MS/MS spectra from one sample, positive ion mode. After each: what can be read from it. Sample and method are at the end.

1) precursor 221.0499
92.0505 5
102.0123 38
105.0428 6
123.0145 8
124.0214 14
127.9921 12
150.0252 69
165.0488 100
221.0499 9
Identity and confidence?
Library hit: Thidiazuron; C9H8N4OS; [M+H]+; O=C(Nc1ccccc1)Nc1cnns1. Compound class: Benzenoids > Benzene and substituted derivatives. It comes off at 130 s.
Fragment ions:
m/z 92.0505 C6H6N+
m/z 124.0214 C6H6NS+ (C3H3N3O lost)
m/z 127.9921 C3H2N3OS+ (C6H7N lost)
m/z 150.0252 C7H6N2S+•
m/z 165.0488 C8H9N2S+ (CN2O lost)
m/z 221.0499 precursor

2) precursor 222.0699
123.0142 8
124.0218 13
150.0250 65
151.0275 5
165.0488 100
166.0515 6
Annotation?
Putatively Methabenzthiazuron (C10H11N3OS, [M+H]+): C(=O)(NC)N(C)c1nc2ccccc2s1. It comes off at 164 s.
Fragment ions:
m/z 124.0218 C6H6NS+ (C4H6N2O lost)
m/z 150.0250 C7H6N2S+•
m/z 165.0488 C8H9N2S+ (C2H3NO lost)

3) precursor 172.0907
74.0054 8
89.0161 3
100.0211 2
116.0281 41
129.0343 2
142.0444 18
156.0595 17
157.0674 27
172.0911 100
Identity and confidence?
The ion is C7H14N3S+. Possibly formed in the source. (p = 1.00). It comes off at 162 s.
Fragment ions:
m/z 74.0054 C2H4NS+ (C5H10N2 lost)
m/z 89.0161 C2H5N2S+ (C5H9N lost)
m/z 100.0211 C4H6NS+ (C3H8N2 lost)
m/z 116.0281 C3H6N3S+ (C4H8 lost)
m/z 142.0444 C5H8N3S+ (C2H6 lost)
m/z 156.0595 C6H10N3S+ (CH4 lost)
m/z 172.0911 precursor

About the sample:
MS platform: maXis
Sample: run type: standard; material: pesticide standard mix 2; method: LC-MS/MS, qTOF maXis II HD
Title: Pesticide standards on the qTOF Maxis II HD in positive and negative ionisation mode. Collected for the EU project 3D-Plant2Cells
Keywords: Standards, Pesticides
MassIVE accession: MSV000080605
